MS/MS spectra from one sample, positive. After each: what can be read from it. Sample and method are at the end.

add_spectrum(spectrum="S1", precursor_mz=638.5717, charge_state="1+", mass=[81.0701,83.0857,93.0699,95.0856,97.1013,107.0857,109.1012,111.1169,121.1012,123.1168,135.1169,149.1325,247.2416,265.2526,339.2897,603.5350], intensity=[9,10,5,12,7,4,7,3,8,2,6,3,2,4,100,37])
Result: Fragment formulas: 603.5350 C39H71O4+, 339.2897 C21H39O3+. Level 3: DG 18:1_18:1 | C39H72O5 | [M+NH4]+. Double-bond positions are not determined. Retention 9.6 min.

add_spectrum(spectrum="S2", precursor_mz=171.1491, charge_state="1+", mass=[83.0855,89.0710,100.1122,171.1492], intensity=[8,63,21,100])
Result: Ion C9H19N2O+, likely [M+H]+ of C9H18N2O; structure open. Retention 7.7 min.
Possible structures for C9H18N2O [M+H]+ (probability): 1-Cyclohexyl-3-ethylurea, CCNC(=O)NC1CCCCC1 0.24; 2-amino-N-cyclohexylpropanamide, CC(N)C(=O)NC1CCCCC1 0.07; none of these 0.69

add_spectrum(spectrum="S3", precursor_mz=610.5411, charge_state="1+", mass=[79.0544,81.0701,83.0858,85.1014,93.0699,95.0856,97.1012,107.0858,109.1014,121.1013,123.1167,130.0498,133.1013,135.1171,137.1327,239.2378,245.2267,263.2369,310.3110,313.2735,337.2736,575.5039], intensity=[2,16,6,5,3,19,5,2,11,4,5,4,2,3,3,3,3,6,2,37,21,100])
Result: Assigned ions: 575.5039 C37H67O4+, 337.2736 C21H37O3+, 313.2735 C19H37O3+. Lipid: DG 16:0_18:2 (C37H68O5, [M+NH4]+). Chain lengths come from the fragments; sn-positions and double-bond positions are open. Retention 8.8 min.

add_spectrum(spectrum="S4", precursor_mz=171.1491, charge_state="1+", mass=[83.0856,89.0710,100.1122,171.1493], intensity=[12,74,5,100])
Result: Fragment formulas: 100.1122 C6H14N+, 89.0710 C3H9N2O+, 83.0856 C6H11+. Ion C9H19N2O+, likely [M+H]+ of C9H18N2O; structure open. Retention 9.3 min.
Possible structures for C9H18N2O [M+H]+ (probability): 2-amino-N-cyclohexylpropanamide, CC(N)C(=O)NC1CCCCC1 0.08; 2-(methylamino)-N-(1-methylcyclopentyl)acetamide, CNCC(=O)NC1(C)CCCC1 0.04; 1-Cyclohexyl-3-ethylurea, CCNC(=O)NC1CCCCC1 0.04; none of these 0.84

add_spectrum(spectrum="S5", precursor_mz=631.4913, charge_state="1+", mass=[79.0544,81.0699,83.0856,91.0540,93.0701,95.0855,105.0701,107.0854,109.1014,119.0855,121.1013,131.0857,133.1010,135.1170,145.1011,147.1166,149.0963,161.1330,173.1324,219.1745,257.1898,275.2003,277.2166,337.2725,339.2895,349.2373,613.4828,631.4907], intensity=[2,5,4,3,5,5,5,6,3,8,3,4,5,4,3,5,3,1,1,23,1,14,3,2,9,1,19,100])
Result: Fragment formulas: 613.4828 C39H65O5+, 275.2003 C18H27O2+, 219.1745 C15H23O+. The ion is C39H67O6+. Retention 7.8 min.

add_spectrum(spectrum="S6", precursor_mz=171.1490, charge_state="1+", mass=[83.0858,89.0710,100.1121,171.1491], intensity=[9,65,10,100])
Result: Main product ions: 100.1121 C6H14N+, 89.0710 C3H9N2O+, 83.0858 C6H11+. Ion C9H19N2O+, likely [M+H]+ of C9H18N2O; structure open. Retention 8.0 min.
Possible structures for C9H18N2O [M+H]+ (probability): 1-Cyclohexyl-3-ethylurea, CCNC(=O)NC1CCCCC1 0.24; 2-amino-N-cyclohexylpropanamide, CC(N)C(=O)NC1CCCCC1 0.07; none of these 0.69

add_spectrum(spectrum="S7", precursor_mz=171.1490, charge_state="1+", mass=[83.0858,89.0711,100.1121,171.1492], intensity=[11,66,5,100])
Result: Main product ions: 100.1121 C6H14N+, 89.0711 C3H9N2O+, 83.0858 C6H11+. Ion C9H19N2O+, likely [M+H]+ of C9H18N2O; structure open. Retention 9.1 min.
Possible structures for C9H18N2O [M+H]+ (probability): 2-amino-N-cyclohexylpropanamide, CC(N)C(=O)NC1CCCCC1 0.08; 2-(methylamino)-N-(1-methylcyclopentyl)acetamide, CNCC(=O)NC1(C)CCCC1 0.04; 1-Cyclohexyl-3-ethylurea, CCNC(=O)NC1CCCCC1 0.04; none of these 0.84

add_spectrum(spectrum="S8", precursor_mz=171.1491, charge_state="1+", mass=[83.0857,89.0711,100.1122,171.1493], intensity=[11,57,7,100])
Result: Assigned ions: 100.1122 C6H14N+, 89.0711 C3H9N2O+, 83.0857 C6H11+. Ion C9H19N2O+, likely [M+H]+ of C9H18N2O; structure open. Retention 8.7 min.
Possible structures for C9H18N2O [M+H]+ (probability): 2-amino-N-cyclohexylpropanamide, CC(N)C(=O)NC1CCCCC1 0.08; 2-(methylamino)-N-(1-methylcyclopentyl)acetamide, CNCC(=O)NC1(C)CCCC1 0.04; 1-Cyclohexyl-3-ethylurea, CCNC(=O)NC1CCCCC1 0.04; none of these 0.84

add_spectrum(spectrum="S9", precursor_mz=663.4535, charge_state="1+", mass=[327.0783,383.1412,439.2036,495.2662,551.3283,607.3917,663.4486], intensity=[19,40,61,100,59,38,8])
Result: Level 2: Tris(2,4-di-tert-butylphenyl)phosphate | C42H63O4P | [M+H]+ | c1cc(OP(=O)(Oc2ccc(C(C)(C)C)cc2C(C)(C)C)Oc2ccc(C(C)(C)C)cc2C(C)(C)C)c(C(C)(C)C)cc1C(C)(C)C Regioisomers cannot be ruled out by MS2. Belongs to Organic phosphoric acids and derivatives. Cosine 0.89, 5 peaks. Retention 8.7 min.

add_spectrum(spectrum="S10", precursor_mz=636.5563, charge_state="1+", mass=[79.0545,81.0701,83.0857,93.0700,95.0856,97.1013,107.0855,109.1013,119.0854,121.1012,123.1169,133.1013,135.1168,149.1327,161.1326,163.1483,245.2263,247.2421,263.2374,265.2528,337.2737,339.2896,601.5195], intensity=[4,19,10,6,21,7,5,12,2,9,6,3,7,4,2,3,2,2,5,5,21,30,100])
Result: Main product ions: 601.5195 C39H69O4+, 339.2896 C21H39O3+. Level 3: DG 18:1_18:2 | C39H70O5 | [M+NH4]+. Retention 8.9 min.

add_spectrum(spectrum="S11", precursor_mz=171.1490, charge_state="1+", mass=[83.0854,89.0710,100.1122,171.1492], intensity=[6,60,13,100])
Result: Fragment formulas: 100.1122 C6H14N+, 89.0710 C3H9N2O+. Ion C9H19N2O+, likely [M+H]+ of C9H18N2O; structure open. Retention 7.8 min.
Possible structures for C9H18N2O [M+H]+ (probability): 1-Cyclohexyl-3-ethylurea, CCNC(=O)NC1CCCCC1 0.24; 2-amino-N-cyclohexylpropanamide, CC(N)C(=O)NC1CCCCC1 0.07; none of these 0.69

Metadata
Organism: Homo sapiens
MS platform: Q Exactive
Clinical group: no disease reported
Extract: methanol-water (1:1)
Material: tooth powder
Method: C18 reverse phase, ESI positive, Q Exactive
Dataset: phase2 1000 teeth
MassIVE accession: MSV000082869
